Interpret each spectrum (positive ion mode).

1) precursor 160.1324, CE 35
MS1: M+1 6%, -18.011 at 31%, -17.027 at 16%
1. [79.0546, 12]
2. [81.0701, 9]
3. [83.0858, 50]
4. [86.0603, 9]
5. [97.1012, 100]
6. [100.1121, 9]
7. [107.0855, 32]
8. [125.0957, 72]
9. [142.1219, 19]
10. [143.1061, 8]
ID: Ion formula C8H18NO2+; adduct and structure open. Elutes at 2.1 min.
Annotated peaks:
- 79.0546: C6H7+ loss of C2H11NO2
- 81.0701: C6H9+ loss of C2H9NO2
- 83.0858: C6H11+ loss of C2H7NO2
- 86.0603: C4H8NO+ loss of C4H10O
- 97.1012: C7H13+ loss of CH5NO2
- 100.1121: C6H14N+ loss of C2H4O2
- 107.0855: C8H11+ loss of 2 H2O + NH3
- 125.0957: C8H13O+ loss of H2O + NH3
- 142.1219: C8H16NO+ loss of H2O
- 143.1061: C8H15O2+ loss of NH3

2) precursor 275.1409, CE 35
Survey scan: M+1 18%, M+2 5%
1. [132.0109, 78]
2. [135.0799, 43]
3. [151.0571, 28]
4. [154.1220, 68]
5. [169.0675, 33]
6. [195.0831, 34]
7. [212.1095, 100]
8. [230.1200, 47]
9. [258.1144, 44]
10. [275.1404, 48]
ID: Ion C12H23N2O3S+, likely [M+H]+ of C12H22N2O3S; structure open. Likely class: Carboxylic acids and derivatives. Elutes at 2.0 min.
Annotated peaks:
- 132.0109: C4H6NO2S+ loss of C8H17NO
- 135.0799: C9H11O+ loss of C3H12N2O2S
- 151.0571: C9H11S+ loss of C3H12N2O3
- 154.1220: C9H16NO+ loss of C3H7NO2S
- 169.0675: C9H13OS+ loss of C3H10N2O2
- 195.0831: C11H15OS+ loss of CH8N2O2
- 212.1095: C11H18NOS+ loss of CH5NO2
- 230.1200: C11H20NO2S+ loss of CH3NO
- 258.1144: C12H20NO3S+ loss of NH3
- 275.1404: precursor
Candidates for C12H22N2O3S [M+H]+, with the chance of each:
- NC(=O)CCCCCCCC1NC(C(=O)O)CS1 (in silico) (0.13)
- not listed (0.87)

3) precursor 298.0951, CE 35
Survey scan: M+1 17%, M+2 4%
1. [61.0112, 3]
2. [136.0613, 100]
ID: C11H15N5O3S, seen as [M+H]+. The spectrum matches 5'-methylthioadenosine, CSCC1OC(n2cnc3c(N)ncnc32)C(O)C1O (MSI level 2). Class: Nucleosides, nucleotides, and analogues / 5-deoxyribonucleosides. Elutes at 2.6 min.
Annotated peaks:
- 61.0112: C2H5S+
- 136.0613: C5H6N5+ protonated adenine

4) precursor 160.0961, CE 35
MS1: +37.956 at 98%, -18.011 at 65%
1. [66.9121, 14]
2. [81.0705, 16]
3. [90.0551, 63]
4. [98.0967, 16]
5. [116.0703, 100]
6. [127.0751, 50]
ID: Ion C7H14NO3+, likely [M+H]+ of C7H13NO3; structure open. Elutes at 3.1 min.
Annotated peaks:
- 81.0705: C6H9+ loss of CH5NO3
- 90.0551: C3H8NO2+ loss of C4H6O
- 98.0967: C6H12N+ loss of CH2O3
- 116.0703: C5H10NO2+ loss of C2H4O

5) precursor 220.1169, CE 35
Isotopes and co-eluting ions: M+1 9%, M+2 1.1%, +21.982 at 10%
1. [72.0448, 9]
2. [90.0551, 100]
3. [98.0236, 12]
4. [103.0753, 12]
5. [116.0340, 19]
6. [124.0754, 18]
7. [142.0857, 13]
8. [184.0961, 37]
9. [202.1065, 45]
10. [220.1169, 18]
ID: Neutral formula C9H17NO5 ([M+H]+); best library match pantothenic acid, SMILES CC(C)(CO)C(O)C(=O)NCCC(=O)O. Compound class: Organic oxygen compounds / Organooxygen compounds. Elutes at 2.9 min.
Annotated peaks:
- 72.0448: C3H6NO+ loss of C6H12O4
- 90.0551: C3H8NO2+ loss of C6H10O3
- 98.0236: C4H4NO2+ loss of C5H14O3
- 103.0753: C5H11O2+ (piece *C(O)C(C)(C)CO)
- 116.0340: C4H6NO3+ (piece *C(=O)NCCC(=O)O)
- 124.0754: C7H10NO+ loss of C2H8O4
- 142.0857: C7H12NO2+ loss of C2H6O3
- 184.0961: C9H14NO3+ loss of 2 H2O
- 202.1065: C9H16NO4+ loss of H2O
- 220.1169: precursor

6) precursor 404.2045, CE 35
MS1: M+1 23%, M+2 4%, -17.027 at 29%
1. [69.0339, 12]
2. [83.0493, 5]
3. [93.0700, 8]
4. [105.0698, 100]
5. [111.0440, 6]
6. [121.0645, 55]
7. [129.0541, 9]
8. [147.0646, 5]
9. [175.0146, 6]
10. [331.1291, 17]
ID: Ion formula C22H30NO6+; adduct and structure open. Elutes at 1.9 min.
Annotated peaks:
- 69.0339: C4H5O+
- 83.0493: C5H7O+
- 93.0700: C7H9+
- 105.0698: C8H9+
- 111.0440: C6H7O2+
- 121.0645: C8H9O+
- 129.0541: C6H9O3+
- 147.0646: C6H11O4+

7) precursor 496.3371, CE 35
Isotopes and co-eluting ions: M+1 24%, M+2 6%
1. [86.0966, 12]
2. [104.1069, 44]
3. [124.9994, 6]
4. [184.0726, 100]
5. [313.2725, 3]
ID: LPC 16:0, C24H50NO7P, [M+H]+; lysophosphatidylcholine by its class-specific fragments. Elutes at 1.8 min.
Annotated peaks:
- 86.0966: C5H12N+
- 104.1069: C5H14NO+
- 124.9994: C2H6O4P+
- 184.0726: C5H15NO4P+

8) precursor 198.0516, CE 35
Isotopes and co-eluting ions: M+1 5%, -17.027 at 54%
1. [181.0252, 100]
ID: Ion formula C5H13NO5P+; adduct and structure open. Likely class: Organic phosphoric acids and derivatives. Elutes at 2.1 min.
Annotated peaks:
- 181.0252: C5H10O5P+ loss of NH3
Candidates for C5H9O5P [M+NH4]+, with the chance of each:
- O=P12OCC(CO)(CO1)CO2 (0.27)
- not listed (0.73)

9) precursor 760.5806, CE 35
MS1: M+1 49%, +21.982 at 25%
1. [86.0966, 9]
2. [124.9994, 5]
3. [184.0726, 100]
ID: Lipid: PC 34:1 (C42H82NO8P, [M+H]+). Elutes at 1.9 min.
Annotated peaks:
- 86.0966: C5H12N+
- 124.9994: C2H6O4P+
- 184.0726: C5H15NO4P+

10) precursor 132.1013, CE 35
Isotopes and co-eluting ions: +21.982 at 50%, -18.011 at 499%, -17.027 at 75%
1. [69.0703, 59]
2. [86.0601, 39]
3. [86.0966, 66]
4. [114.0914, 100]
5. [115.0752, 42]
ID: Ion C6H14NO2+, likely [M+H]+ of C6H13NO2; structure open. Elutes at 2.4 min.
Annotated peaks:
- 69.0703: C5H9+ loss of CH5NO2
- 86.0601: C4H8NO+ loss of C2H6O
- 86.0966: C5H12N+ loss of CH2O2
- 114.0914: C6H12NO+ loss of H2O
- 115.0752: C6H11O2+ loss of NH3
Candidates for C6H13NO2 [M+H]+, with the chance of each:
- Aminocaproic acid, NCCCCCC(=O)O (0.38)
- not listed (0.62)

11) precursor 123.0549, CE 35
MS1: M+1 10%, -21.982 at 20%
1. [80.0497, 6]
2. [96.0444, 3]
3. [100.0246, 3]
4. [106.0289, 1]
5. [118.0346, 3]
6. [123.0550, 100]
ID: C6H6N2O, seen as [M+H]+; assigned to Nicotinamide, NC(=O)c1cccnc1. Likely class: Pyridines and derivatives. Elutes at 2.4 min.
Annotated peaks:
- 80.0497: C5H6N+ loss of HNCO
- 96.0444: C5H6NO+ loss of HCN
- 106.0289: C6H4NO+ loss of NH3
- 123.0550: precursor
Candidates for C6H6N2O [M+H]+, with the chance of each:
- Nicotinamide, NC(=O)c1cccnc1 (0.90)
- Isonicotinamide, NC(=O)c1ccncc1 (0.04)
- not listed (0.06)

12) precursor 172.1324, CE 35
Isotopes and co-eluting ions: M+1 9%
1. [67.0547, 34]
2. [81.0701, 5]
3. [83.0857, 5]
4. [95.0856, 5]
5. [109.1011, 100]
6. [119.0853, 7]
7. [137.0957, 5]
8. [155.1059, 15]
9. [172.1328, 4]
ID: Ion C9H18NO2+, likely [M+NH4]+ of C9H14O2; structure open. Elutes at 2.2 min.
Annotated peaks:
- 67.0547: C5H7+ loss of C4H11NO2
- 81.0701: C6H9+ loss of C3H9NO2
- 83.0857: C6H11+ loss of C3H7NO2
- 95.0856: C7H11+ loss of C2H7NO2
- 109.1011: C8H13+ loss of CH5NO2
- 119.0853: C9H11+ loss of 2 H2O + NH3
- 137.0957: C9H13O+ loss of H2O + NH3
- 155.1059: C9H15O2+ loss of NH3
- 172.1328: precursor

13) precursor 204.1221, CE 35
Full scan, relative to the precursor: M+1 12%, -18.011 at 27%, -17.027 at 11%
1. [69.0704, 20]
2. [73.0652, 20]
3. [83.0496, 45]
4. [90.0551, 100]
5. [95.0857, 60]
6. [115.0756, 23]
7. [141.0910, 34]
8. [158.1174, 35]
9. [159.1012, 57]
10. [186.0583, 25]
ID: Ion formula C9H18NO4+; adduct and structure open. Likely class: Carboxylic acids and derivatives. Elutes at 2.5 min.
Annotated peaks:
- 69.0704: C5H9+ loss of C4H9NO4
- 73.0652: C4H9O+ loss of C5H9NO3
- 83.0496: C5H7O+ loss of C4H11NO3
- 90.0551: C3H8NO2+ loss of C6H10O2
- 95.0857: C7H11+ loss of C2H7NO4
- 115.0756: C6H11O2+ loss of C3H7NO2
- 141.0910: C8H13O2+ loss of CH5NO2
- 158.1174: C8H16NO2+ loss of CH2O2
- 159.1012: C8H15O3+ loss of CH3NO

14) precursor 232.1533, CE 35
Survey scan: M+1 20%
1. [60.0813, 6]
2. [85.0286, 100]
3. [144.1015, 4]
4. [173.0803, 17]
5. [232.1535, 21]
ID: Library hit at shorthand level: CAR 4:0 | C11H22NO4 | [M]+. Elutes at 2.8 min.
Annotated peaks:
- 60.0813: C3H10N+ loss of C8H12O4
- 85.0286: C4H5O2+ loss of C7H17NO2
- 144.1015: C7H14NO2+ loss of C4H8O2
- 173.0803: C8H13O4+ loss of C3H9N
- 232.1535: precursor

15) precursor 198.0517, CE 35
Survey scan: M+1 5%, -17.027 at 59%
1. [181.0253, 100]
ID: Ion formula C5H13NO5P+; adduct and structure open. Likely class: Organic phosphoric acids and derivatives. Elutes at 2.6 min.
Annotated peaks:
- 181.0253: C5H10O5P+ loss of NH3
Candidates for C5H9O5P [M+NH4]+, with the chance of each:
- O=P12OCC(CO)(CO1)CO2 (0.27)
- not listed (0.73)

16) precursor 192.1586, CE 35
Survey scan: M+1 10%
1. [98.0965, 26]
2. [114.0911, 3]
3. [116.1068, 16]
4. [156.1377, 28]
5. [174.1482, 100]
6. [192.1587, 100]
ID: [M+H]+, C9H21NO3, CC(O)CN(CC(C)O)CC(C)O, Triisopropanolamine [level 2]. Elutes at 2.4 min.
Annotated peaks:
- 98.0965: C6H12N+ loss of C3H10O3
- 114.0911: C6H12NO+ loss of C3H10O2
- 116.1068: C6H14NO+ loss of C3H8O2
- 156.1377: C9H18NO+ loss of 2 H2O
- 174.1482: C9H20NO2+ loss of H2O
- 192.1587: precursor

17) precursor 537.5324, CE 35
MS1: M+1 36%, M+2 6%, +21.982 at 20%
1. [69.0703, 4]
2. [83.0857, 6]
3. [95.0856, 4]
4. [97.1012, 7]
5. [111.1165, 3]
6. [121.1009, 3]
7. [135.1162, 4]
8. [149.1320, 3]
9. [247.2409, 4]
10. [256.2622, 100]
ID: Ion formula C34H69N2O2+; adduct and structure open. Likely class: Fatty Acyls. Elutes at 1.9 min.
Annotated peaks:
- 69.0703: C5H9+
- 83.0857: C6H11+
- 97.1012: C7H13+
- 135.1162: C10H15+
- 256.2622: C16H34NO+

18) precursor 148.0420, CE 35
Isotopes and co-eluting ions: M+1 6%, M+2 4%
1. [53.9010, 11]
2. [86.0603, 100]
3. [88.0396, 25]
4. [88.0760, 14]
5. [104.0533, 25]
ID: Ion formula C5H10NO2S+; adduct and structure open. Elutes at 2.4 min.
Annotated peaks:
- 86.0603: C4H8NO+ loss of CH2OS
- 88.0396: C3H6NO2+ loss of C2H4S
- 88.0760: C4H10NO+ loss of COS
- 104.0533: C4H10NS+ loss of CO2

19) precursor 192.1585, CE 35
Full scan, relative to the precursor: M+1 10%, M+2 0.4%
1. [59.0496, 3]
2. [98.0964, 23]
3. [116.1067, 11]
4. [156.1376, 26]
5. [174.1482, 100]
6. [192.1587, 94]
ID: C9H21NO3, seen as [M+H]+. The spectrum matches Triisopropanolamine, CC(O)CN(CC(C)O)CC(C)O (MSI level 2). Elutes at 2.0 min.
Annotated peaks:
- 59.0496: C3H7O+ loss of C6H15NO2
- 98.0964: C6H12N+ loss of C3H10O3
- 116.1067: C6H14NO+ loss of C3H8O2
- 156.1376: C9H18NO+ loss of 2 H2O
- 174.1482: C9H20NO2+ loss of H2O
- 192.1587: precursor

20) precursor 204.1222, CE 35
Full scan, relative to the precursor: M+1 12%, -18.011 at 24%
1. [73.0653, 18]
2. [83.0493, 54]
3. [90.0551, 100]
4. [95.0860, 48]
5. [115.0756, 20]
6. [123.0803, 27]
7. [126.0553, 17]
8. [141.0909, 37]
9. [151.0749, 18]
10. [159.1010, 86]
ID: Ion formula C9H18NO4+; adduct and structure open. Elutes at 2.9 min.
Annotated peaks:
- 73.0653: C4H9O+ loss of C5H9NO3
- 83.0493: C5H7O+ loss of C4H11NO3
- 90.0551: C3H8NO2+ loss of C6H10O2
- 95.0860: C7H11+ loss of C2H7NO4
- 115.0756: C6H11O2+ loss of C3H7NO2
- 123.0803: C8H11O+ loss of CH7NO3
- 126.0553: C6H8NO2+ loss of C3H10O2
- 141.0909: C8H13O2+ loss of CH5NO2
- 151.0749: C9H11O2+ loss of 2 H2O + NH3
- 159.1010: C8H15O3+ loss of CH3NO

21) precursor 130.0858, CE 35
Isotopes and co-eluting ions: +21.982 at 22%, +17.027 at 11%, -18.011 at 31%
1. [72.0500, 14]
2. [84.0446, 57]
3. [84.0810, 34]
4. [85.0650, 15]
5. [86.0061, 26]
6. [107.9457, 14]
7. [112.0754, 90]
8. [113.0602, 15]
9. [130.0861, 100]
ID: Ion C6H12NO2+, likely [M+H]+ of C6H11NO2; structure open. Elutes at 2.9 min.
Annotated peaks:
- 84.0446: C4H6NO+ loss of C2H6O
- 84.0810: C5H10N+ loss of CH2O2
- 85.0650: C5H9O+ loss of CH3NO
- 112.0754: C6H10NO+ loss of H2O
- 113.0602: C6H9O2+ loss of NH3
- 130.0861: precursor

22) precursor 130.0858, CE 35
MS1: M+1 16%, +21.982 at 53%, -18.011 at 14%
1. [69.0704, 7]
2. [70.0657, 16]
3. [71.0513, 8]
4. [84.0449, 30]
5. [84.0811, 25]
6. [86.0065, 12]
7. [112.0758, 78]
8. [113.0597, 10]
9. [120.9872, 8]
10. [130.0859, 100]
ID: Ion C6H12NO2+, likely [M+H]+ of C6H11NO2; structure open. Elutes at 2.5 min.
Annotated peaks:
- 69.0704: C5H9+ loss of CH3NO2
- 70.0657: C4H8N+ loss of C2H4O2
- 84.0449: C4H6NO+ loss of C2H6O
- 84.0811: C5H10N+ loss of CH2O2
- 112.0758: C6H10NO+ loss of H2O
- 113.0597: C6H9O2+ loss of NH3
- 130.0859: precursor

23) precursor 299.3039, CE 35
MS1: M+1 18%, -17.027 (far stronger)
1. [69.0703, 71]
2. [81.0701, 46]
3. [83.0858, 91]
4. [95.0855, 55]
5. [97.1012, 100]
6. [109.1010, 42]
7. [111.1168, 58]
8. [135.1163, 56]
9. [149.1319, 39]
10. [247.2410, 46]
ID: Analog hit: FA 18:1 amide | [M+H]+ | delta +17.0265 | +H3N. That gives C18H39N2O+. Most simply ammonia added, most simply the ammonium adduct of the same compound, position undetermined. Elutes at 1.9 min.
Annotated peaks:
- 69.0703: C5H9+
- 81.0701: C6H9+
- 83.0858: C6H11+
- 95.0855: C7H11+
- 97.1012: C7H13+
- 109.1010: C8H13+ loss of C10H26N2O
- 111.1168: C8H15+ loss of C10H24N2O
- 135.1163: C10H15+ loss of C8H24N2O
- 149.1319: C11H17+ loss of C7H22N2O

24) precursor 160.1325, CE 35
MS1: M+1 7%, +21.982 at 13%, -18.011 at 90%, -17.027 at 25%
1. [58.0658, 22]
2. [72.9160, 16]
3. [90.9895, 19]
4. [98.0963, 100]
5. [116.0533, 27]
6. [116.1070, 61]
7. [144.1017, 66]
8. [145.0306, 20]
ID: Ion formula C8H18NO2+; adduct and structure open. Elutes at 2.7 min.
Annotated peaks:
- 58.0658: C3H8N+ loss of C5H10O2
- 98.0963: C6H12N+ loss of C2H6O2
- 116.1070: C6H14NO+ loss of C2H4O
- 144.1017: C7H14NO2+ loss of CH4

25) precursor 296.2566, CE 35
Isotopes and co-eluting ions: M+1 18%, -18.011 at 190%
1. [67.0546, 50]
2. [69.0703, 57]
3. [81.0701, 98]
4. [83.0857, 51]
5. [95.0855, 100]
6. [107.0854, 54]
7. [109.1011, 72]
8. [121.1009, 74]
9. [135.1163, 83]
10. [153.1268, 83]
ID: Ion formula C18H34NO2+; adduct and structure open. Elutes at 2.1 min.
Annotated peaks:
- 67.0546: C5H7+
- 69.0703: C5H9+
- 81.0701: C6H9+
- 83.0857: C6H11+
- 95.0855: C7H11+
- 107.0854: C8H11+ loss of C10H23NO2
- 109.1011: C8H13+ loss of C10H21NO2
- 121.1009: C9H13+ loss of C9H21NO2
- 135.1163: C10H15+ loss of C8H19NO2
- 153.1268: C10H17O+ loss of C8H17NO

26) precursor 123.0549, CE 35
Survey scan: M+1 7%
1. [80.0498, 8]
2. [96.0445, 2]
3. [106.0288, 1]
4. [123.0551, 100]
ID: C6H6N2O, seen as [M+H]+; assigned to Nicotinamide, NC(=O)c1cccnc1. Likely class: Pyridines and derivatives. Elutes at 2.8 min.
Annotated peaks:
- 80.0498: C5H6N+ loss of HNCO
- 96.0445: C5H6NO+ loss of HCN
- 106.0288: C6H4NO+ loss of NH3
- 123.0551: precursor
Candidates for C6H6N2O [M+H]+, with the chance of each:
- Nicotinamide, NC(=O)c1cccnc1 (0.91)
- not listed (0.09)

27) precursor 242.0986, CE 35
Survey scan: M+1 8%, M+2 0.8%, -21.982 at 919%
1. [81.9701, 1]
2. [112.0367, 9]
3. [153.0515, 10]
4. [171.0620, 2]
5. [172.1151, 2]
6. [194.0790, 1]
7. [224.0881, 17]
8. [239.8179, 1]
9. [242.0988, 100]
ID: [M+Na]+, C9H17NO5, CC(C)(CO)C(O)C(=O)NCCC(=O)O, pantothenic acid [level 2]. Elutes at 3.1 min.
Annotated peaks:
- 112.0367: C3H7NNaO2+ loss of C6H10O3
- 153.0515: C6H10NaO3+ loss of C3H7NO2
- 171.0620: C6H12NaO4+ loss of C3H5NO
- 194.0790: C8H13NNaO3+ loss of CH4O2
- 224.0881: C9H15NNaO4+ loss of H2O
- 242.0988: precursor

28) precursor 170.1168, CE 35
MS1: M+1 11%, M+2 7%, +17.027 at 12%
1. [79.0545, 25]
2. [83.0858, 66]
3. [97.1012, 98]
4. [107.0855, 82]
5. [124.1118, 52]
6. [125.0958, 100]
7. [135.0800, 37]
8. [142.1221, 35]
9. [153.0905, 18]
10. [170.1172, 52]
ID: Ion formula C9H16NO2+; adduct and structure open. Elutes at 2.6 min.
Annotated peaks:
- 79.0545: C6H7+ loss of C3H9NO2
- 83.0858: C6H11+ loss of C3H5NO2
- 97.1012: C7H13+ loss of C2H3NO2
- 107.0855: C8H11+ loss of CH5NO2
- 124.1118: C8H14N+ loss of CH2O2
- 125.0958: C8H13O+ loss of CH3NO
- 135.0800: C9H11O+ loss of H2O + NH3
- 142.1221: C8H16NO+ loss of CO
- 153.0905: C9H13O2+ loss of NH3
- 170.1172: precursor

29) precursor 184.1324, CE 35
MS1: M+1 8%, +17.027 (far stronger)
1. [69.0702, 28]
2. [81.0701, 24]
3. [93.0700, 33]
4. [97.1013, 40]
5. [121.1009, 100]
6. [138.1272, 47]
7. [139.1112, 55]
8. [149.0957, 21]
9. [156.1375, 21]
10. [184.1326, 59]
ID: Ion formula C10H18NO2+; adduct and structure open. Elutes at 2.0 min.
Annotated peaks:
- 69.0702: C5H9+ loss of C5H9NO2
- 81.0701: C6H9+ loss of C4H9NO2
- 93.0700: C7H9+ loss of C3H9NO2
- 97.1013: C7H13+ loss of C3H5NO2
- 121.1009: C9H13+ loss of CH5NO2
- 138.1272: C9H16N+ loss of CH2O2
- 139.1112: C9H15O+ loss of CH3NO
- 149.0957: C10H13O+ loss of H2O + NH3
- 156.1375: C9H18NO+ loss of CO
- 184.1326: precursor

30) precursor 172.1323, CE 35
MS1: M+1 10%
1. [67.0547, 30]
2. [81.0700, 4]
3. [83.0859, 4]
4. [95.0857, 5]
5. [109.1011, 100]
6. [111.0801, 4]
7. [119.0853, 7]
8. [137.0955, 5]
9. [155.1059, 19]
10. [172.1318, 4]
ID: Ion formula C9H18NO2+; adduct and structure open. Elutes at 1.9 min.
Annotated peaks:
- 67.0547: C5H7+ loss of C4H11NO2
- 81.0700: C6H9+ loss of C3H9NO2
- 83.0859: C6H11+ loss of C3H7NO2
- 95.0857: C7H11+ loss of C2H7NO2
- 109.1011: C8H13+ loss of CH5NO2
- 111.0801: C7H11O+ loss of C2H7NO
- 119.0853: C9H11+ loss of 2 H2O + NH3
- 137.0955: C9H13O+ loss of H2O + NH3
- 155.1059: C9H15O2+ loss of NH3
- 172.1318: precursor

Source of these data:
Organism: Mus musculus
MS platform: Thermo Q Exactive Orbitrap
Health: normal pregnancy (euglycemic)
Genotype: wild type dam
Time: embryonic day 12
Material: fetal brain
Treatment: 13C-glucose infusion of dam for 3 hours
Dataset: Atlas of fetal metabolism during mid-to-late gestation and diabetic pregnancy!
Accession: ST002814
